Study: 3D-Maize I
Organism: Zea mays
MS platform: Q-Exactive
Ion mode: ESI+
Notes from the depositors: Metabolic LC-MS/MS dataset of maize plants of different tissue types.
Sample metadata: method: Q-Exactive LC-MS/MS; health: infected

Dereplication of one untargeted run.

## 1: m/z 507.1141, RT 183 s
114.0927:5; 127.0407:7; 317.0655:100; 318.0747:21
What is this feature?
Ion C23H23O13+, likely [M+H]+ of C23H22O13; structure open.
Assigned peaks: 318.0747: C16H14O7+• | 317.0655: C16H13O7+

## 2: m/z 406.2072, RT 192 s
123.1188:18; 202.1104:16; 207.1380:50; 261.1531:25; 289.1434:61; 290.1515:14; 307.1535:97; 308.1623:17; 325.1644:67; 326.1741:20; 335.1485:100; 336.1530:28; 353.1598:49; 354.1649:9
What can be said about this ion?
Ion C18H32NO9+, likely [M+NH4]+ of C18H28O9; structure open.
Assigned peaks: 353.1598: C18H25O7+ (2 H2O + NH3 lost) | 335.1485: C18H23O6+ (H9NO3 lost) | 326.1741: C17H26O6+• | 325.1644: C17H25O6+ (CH7NO3 lost) | 308.1623: C17H24O5+• | 307.1535: C17H23O5+ (CH9NO4 lost) | 290.1515: C17H22O4+• | 289.1434: C17H21O4+ | 207.1380: C13H19O2+

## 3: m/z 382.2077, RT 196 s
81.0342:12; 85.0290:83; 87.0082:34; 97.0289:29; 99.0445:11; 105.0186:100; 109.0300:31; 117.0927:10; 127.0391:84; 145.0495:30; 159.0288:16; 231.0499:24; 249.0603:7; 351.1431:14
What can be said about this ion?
Ion C16H32NO9+, likely [M+NH4]+ of C16H28O9; structure open. Likely class: Fatty Acyls.
Assigned peaks: 159.0288: C6H7O5+ | 145.0495: C6H9O4+ | 127.0391: C6H7O3+ | 105.0186: C3H5O4+ | 99.0445: C5H7O2+ | 97.0289: C5H5O2+ | 87.0082: C3H3O3+ | 85.0290: C4H5O2+ | 81.0342: C5H5O+

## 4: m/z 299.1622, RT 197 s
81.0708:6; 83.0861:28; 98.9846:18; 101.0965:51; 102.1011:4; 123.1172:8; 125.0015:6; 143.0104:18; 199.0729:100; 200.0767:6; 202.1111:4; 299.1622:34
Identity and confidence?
[M+H]+ of C12H27O6P. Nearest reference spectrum Bis(2-butoxyethyl) hydrogen phosphate, CCCCOCCOP(=O)(O)OCCOCCCC; the fit is partial, so an isomer is as likely.
Assigned peaks: 299.1622: C12H28O6P+ precursor | 199.0729: C6H16O5P+ | 143.0104: C2H8O5P+ | 101.0965: C6H13O+ | 98.9846: H4O4P+ | 83.0861: C6H11+

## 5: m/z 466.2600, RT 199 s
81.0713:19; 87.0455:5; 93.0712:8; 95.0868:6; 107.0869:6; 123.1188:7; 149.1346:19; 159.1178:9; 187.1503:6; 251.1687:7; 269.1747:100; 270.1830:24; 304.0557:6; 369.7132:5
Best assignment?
Unassigned.

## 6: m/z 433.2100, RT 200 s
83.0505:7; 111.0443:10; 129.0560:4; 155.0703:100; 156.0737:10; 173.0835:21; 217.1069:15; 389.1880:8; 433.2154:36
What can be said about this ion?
Unknown.

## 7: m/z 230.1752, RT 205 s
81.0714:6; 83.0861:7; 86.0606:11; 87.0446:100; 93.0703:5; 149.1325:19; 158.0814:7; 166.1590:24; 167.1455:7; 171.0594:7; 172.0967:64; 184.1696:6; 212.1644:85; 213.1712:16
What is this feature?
Ion C12H24NO3+, likely [M+H]+ of C12H23NO3; structure open.
Chance of each structure for C12H23NO3 [M+H]+: GABA-C8:0, CCCCCCCC(=O)NCCCC(=O)O, p=0.16 | not listed, p=0.84
Assigned peaks: 212.1644: C12H22NO2+ (H2O lost) | 184.1696: C11H22NO+ (CH2O2 lost) | 172.0967: C8H14NO3+ (C4H10 lost) | 166.1590: C11H20N+ (CH2O2 + H2O lost) | 158.0814: C7H12NO3+ (C5H12 lost) | 149.1325: C11H17+ (CH7NO3 lost) | 93.0703: C7H9+ | 87.0446: C4H7O2+ | 86.0606: C4H8NO+ | 83.0861: C6H11+

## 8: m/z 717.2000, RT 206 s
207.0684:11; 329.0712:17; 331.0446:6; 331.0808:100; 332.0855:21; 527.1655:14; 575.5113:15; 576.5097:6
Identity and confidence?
Unknown.

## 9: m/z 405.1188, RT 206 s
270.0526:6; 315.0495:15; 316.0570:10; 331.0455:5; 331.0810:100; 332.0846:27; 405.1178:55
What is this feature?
Ion C20H21O9+, likely [M+H]+ of C20H20O9; structure open.
Assigned peaks: 405.1178: C20H21O9+ precursor | 331.0810: C17H15O7+ (C3H6O2 lost) | 331.0455: C16H11O8+ (C4H10O lost) | 316.0570: C16H12O7+• | 315.0495: C16H11O7+ (C4H10O2 lost)

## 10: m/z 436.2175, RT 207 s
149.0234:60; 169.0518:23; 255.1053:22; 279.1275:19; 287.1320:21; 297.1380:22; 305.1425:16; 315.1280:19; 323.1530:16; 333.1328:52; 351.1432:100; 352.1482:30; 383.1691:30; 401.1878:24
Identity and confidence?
Composition C19H34NO10+; not identified further.
Assigned peaks: 383.1691: C19H27O8+ (2 H2O + NH3 lost) | 351.1432: C18H23O7+ (CH11NO3 lost) | 333.1328: C18H21O6+ | 315.1280: C11H23O10+ | 169.0518: C11H7NO+• | 149.0234: C8H5O3+

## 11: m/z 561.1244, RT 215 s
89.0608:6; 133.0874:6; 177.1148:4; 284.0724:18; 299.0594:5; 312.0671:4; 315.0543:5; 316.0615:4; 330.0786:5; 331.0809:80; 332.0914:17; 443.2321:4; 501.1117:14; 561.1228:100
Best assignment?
Unknown.

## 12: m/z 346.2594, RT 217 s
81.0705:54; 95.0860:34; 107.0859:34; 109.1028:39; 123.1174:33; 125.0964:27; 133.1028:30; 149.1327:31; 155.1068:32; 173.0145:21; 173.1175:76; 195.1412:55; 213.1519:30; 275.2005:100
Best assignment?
Composition C18H36NO5+; not identified further.
Assigned peaks: 275.2005: C18H27O2+ (H9NO3 lost) | 213.1519: C15H19N+• | 173.1175: C9H17O3+ | 155.1068: C9H15O2+ | 149.1327: C11H17+ | 125.0964: C8H13O+ | 123.1174: C9H15+ | 107.0859: C8H11+ | 95.0860: C7H11+ | 81.0705: C6H9+

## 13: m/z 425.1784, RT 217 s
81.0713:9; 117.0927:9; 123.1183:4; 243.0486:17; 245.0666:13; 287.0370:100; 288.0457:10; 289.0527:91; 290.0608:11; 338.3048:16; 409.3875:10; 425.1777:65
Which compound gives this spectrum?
Ion C19H30NaO9+, likely [M+Na]+ of C19H30O9; structure open.
Chance of each structure for C19H30O9 [M+Na]+: C=CC(C)(CCC=C(C)C)OC1OC(COC(=O)CC(=O)O)C(O)C(O)C1O, p=0.49 | CC(C)=CCCC(C)=CCOC1OC(COC(=O)CC(=O)O)C(O)C(O)C1O, p=0.18 | not listed, p=0.33
Assigned peaks: 425.1777: C19H30NaO9+ precursor | 289.0527: C9H14NaO9+ | 287.0370: C9H12NaO9+ | 245.0666: C10H13O7+ | 243.0486: C8H12NaO7+

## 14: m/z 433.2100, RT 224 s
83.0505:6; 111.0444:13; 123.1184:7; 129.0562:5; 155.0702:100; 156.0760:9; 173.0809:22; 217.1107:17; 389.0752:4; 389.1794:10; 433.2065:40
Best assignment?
No annotation.

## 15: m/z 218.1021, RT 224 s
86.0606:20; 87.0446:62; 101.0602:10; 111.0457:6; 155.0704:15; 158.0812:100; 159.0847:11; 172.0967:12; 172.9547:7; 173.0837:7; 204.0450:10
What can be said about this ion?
Ion C9H16NO5+, likely [M+H]+ of C9H15NO5; structure open.
Chance of each structure for C9H15NO5 [M+H]+: 2-[2-acetyloxyethyl(formyl)amino]ethyl acetate, CC(=O)OCCN(C=O)CCOC(C)=O, p=0.11 | not listed, p=0.89
Assigned peaks: 172.0967: C8H14NO3+ (CH2O2 lost) | 158.0812: C7H12NO3+ (C2H4O2 lost) | 155.0704: C8H11O3+ (CH5NO2 lost) | 101.0602: C5H9O2+ | 87.0446: C4H7O2+ | 86.0606: C4H8NO+

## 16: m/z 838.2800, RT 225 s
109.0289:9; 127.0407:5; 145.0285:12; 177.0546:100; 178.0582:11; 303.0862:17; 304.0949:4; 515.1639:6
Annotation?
[M+NH4]+ of C38H44O20: Smiglaside C (Not validated), COc1cc(C=CC(=O)OCC2OC(CO)(OC3OC(COC(C)=O)C(OC(C)=O)C(O)C3OC(C)=O)C(OC(=O)C=Cc3ccc(O)c(OC)c3)C2O)ccc1O, or an isomer much like it. Likely class: Carboxylic acids and derivatives.
Chance of each structure for C38H44O20 [M+NH4]+: Smiglaside C (Not validated), COc1cc(C=CC(=O)OCC2OC(CO)(OC3OC(COC(C)=O)C(OC(C)=O)C(O)C3OC(C)=O)C(OC(=O)C=Cc3ccc(O)c(OC)c3)C2O)ccc1O, p=0.35 | COc1cc(C=CC(=O)OCC2OC(COC(C)=O)(OC3OC(COC(C)=O)C(O)C(O)C3O)C(OC(=O)C=Cc3ccc(O)c(OC)c3)C2OC(C)=O)ccc1O, p=0.03 | not listed, p=0.62
Assigned peaks: 515.1639: C19H31O16+ | 303.0862: C16H15O6+ | 177.0546: C10H9O3+ | 145.0285: C9H5O2+ | 109.0289: C6H5O2+

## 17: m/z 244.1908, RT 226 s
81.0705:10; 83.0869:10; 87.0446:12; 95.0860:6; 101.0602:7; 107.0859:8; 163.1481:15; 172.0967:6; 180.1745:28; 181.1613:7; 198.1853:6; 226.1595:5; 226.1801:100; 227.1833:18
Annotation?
Ion C13H26NO3+, likely [M+H]+ of C13H25NO3; structure open.
Chance of each structure for C13H25NO3 [M+H]+: 13-amino-13-oxotridecanoic acid, NC(=O)CCCCCCCCCCCC(=O)O (in silico), p=0.21 | not listed, p=0.79
Assigned peaks: 226.1801: C13H24NO2+ (H2O lost) | 198.1853: C12H24NO+ (CH2O2 lost) | 180.1745: C12H22N+ (CH2O2 + H2O lost) | 172.0967: C8H14NO3+ (C5H12 lost) | 163.1481: C12H19+ (CH7NO3 lost) | 107.0859: C8H11+ | 101.0602: C5H9O2+ | 95.0860: C7H11+ | 87.0446: C4H7O2+ | 81.0705: C6H9+

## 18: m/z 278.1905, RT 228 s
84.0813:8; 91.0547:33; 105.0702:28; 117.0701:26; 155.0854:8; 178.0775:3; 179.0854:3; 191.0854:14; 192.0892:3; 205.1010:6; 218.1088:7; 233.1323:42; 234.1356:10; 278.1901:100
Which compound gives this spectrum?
Composition C20H24N+; not identified further.
Assigned peaks: 278.1901: C20H24N+ precursor | 233.1323: C18H17+ (C2H7N lost) | 218.1088: C17H14+• | 205.1010: C16H13+ (C4H11N lost) | 191.0854: C15H11+ (C5H13N lost) | 179.0854: C14H11+ (C6H13N lost) | 155.0854: C12H11+ | 117.0701: C9H9+ | 105.0702: C8H9+ | 91.0547: C7H7+ | 84.0813: C5H10N+

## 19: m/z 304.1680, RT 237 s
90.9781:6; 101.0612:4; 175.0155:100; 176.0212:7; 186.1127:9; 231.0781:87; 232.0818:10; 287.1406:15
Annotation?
Ion C14H27NO4P+, likely [M+NH4]+ of C14H23O4P; structure open.
Chance of each structure for C14H23O4P [M+NH4]+: dibutyl phenyl phosphate, CCCCOP(=O)(OCCCC)Oc1ccccc1, p=0.10 | (2,4-ditert-butylphenyl) dihydrogen phosphate, CC(C)(C)c1ccc(OP(=O)(O)O)c(C(C)(C)C)c1, p=0.09 | (3,5-ditert-butylphenyl) dihydrogen phosphate, CC(C)(C)c1cc(OP(=O)(O)O)cc(C(C)(C)C)c1, p=0.05 | not listed, p=0.76
Assigned peaks: 287.1406: C14H24O4P+ (NH3 lost) | 231.0781: C10H16O4P+ (C4H11N lost) | 175.0155: C6H8O4P+

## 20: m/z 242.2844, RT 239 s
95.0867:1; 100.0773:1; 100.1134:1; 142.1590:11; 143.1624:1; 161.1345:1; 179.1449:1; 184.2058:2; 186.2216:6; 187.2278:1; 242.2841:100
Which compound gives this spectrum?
Best structure, with high confidence: Tetrabutylammonium, CCCC[N+](CCCC)(CCCC)CCCC (C16H36N, [M]+).
Chance of each structure for C16H36N [M]+: Tetrabutylammonium, CCCC[N+](CCCC)(CCCC)CCCC, p=0.95 | not listed, p=0.05
Assigned peaks: 242.2841: C16H36N+ precursor | 186.2216: C12H28N+ (C4H8 lost) | 184.2058: C12H26N+ (C4H10 lost) | 142.1590: C9H20N+
